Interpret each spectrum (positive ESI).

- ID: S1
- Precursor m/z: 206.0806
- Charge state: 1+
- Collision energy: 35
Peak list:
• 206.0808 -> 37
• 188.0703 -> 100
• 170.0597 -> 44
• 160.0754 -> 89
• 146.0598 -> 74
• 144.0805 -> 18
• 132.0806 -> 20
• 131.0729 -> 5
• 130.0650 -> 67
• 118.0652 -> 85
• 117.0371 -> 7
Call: Main product ions: 188.0703 C11H10NO2+, 160.0754 C10H10NO+, 146.0598 C9H8NO+, 118.0652 C8H8N+. C11H11NO3, seen as [M+H]+. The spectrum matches Indolelactic acid, O=C(O)C(O)Cc1c[nH]c2ccccc12 (MSI level 2). Compound class: Organoheterocyclic compounds > Indoles and derivatives. RT = 3.2 min

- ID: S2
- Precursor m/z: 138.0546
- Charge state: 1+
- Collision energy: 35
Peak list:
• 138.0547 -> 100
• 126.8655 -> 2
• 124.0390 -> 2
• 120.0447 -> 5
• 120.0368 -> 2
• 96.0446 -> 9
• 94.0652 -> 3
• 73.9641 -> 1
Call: Fragments: 120.0447 C7H6NO+, 96.0446 C5H6NO+. Composition C7H8NO2+; not identified further. Estimated probability 1.00. RT = 3.9 min

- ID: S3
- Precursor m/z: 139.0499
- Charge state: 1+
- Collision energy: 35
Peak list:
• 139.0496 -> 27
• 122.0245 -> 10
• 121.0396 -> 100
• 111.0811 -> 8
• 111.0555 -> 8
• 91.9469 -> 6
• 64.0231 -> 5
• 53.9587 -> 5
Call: Fragment formulas: 122.0245 C6H4NO2+, 121.0396 C6H5N2O+, 111.0555 C5H7N2O+. Likely formula C6H6N2O2 ([M+H]+, ion C6H7N2O2+). Estimated probability 0.87. RT = 3.2 min.
Ranked candidates for C6H6N2O2 [M+H]+: 6-aminonicotinic acid, Nc1ccc(C(=O)O)cn1: 41%; Urocanic acid, O=C(O)C=Cc1cnc[nH]1: 12%; N=c1c(=N)c(=CO)c1=CO: 9%; something else: 38%

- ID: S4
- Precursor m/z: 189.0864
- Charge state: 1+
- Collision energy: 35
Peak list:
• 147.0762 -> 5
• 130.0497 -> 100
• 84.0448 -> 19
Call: Level 2: Aceglutamide | C7H12N2O4 | [M+H]+ | CC(=O)NC(CCC(N)=O)C(=O)O. Belongs to Organic acids and derivatives > Carboxylic acids and derivatives. RT = 4.8 min

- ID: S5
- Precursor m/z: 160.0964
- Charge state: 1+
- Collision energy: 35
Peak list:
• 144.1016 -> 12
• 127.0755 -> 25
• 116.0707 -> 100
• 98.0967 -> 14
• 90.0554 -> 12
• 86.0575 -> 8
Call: Peaks explained: 116.0707 C5H10NO2+, 98.0967 C6H12N+, 90.0554 C3H8NO2+. Likely formula C7H13NO3 ([M+H]+, ion C7H14NO3+). Estimated probability 0.74. RT = 3.3 min.
Ranked candidates for C7H13NO3 [M+H]+: 1-(1-hydroxyethyl)pyrrolidine-2-carboxylic acid, CC(O)N1CCCC1C(=O)O: 11%; 3-hydroxy-2-(prop-2-enylamino)butanoic acid, C=CCNC(C(=O)O)C(C)O: 4%; something else: 85%

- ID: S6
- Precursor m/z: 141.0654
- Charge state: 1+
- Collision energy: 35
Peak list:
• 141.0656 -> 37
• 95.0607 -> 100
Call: Likely formula C6H8N2O2 ([M+H]+, ion C6H9N2O2+). Estimated probability 0.99. RT = 3.9 min.
Ranked candidates for C6H8N2O2 [M+H]+: Methylimidazoleacetic acid, Cn1cnc(CC(=O)O)c1: 26%; something else: 74%

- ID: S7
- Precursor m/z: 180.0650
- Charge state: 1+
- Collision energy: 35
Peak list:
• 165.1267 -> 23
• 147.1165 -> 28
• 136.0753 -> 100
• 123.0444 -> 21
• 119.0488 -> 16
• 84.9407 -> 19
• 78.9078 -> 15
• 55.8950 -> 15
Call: Fragments: 136.0753 C8H10NO+, 123.0444 C7H7O2+, 119.0488 C8H7O+. Composition C9H10NO3+; not identified further. Estimated probability 0.90. RT = 3.1 min

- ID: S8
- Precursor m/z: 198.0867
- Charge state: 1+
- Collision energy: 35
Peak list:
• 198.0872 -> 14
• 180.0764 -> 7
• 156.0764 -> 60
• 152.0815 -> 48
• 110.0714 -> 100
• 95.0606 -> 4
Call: Peaks explained: 180.0764 C8H10N3O2+, 156.0764 C6H10N3O2+, 152.0815 C7H10N3O+, 110.0714 C5H8N3+. C8H11N3O3, seen as [M+H]+. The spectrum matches N-Acetylhistidine, CC(=O)NC(Cc1cnc[nH]1)C(=O)O (MSI level 2). (Organic acids and derivatives / Carboxylic acids and derivatives). RT = 4.7 min

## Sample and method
Source: Mus musculus
MS platform: Thermo Q Exactive Orbitrap
Health: normal pregnancy (euglycemic)
Material: maternal serum
Genotype: wild type dam
Treatment: 13C-glucose infusion of dam for 3 hours
Time: embryonic day 15
Data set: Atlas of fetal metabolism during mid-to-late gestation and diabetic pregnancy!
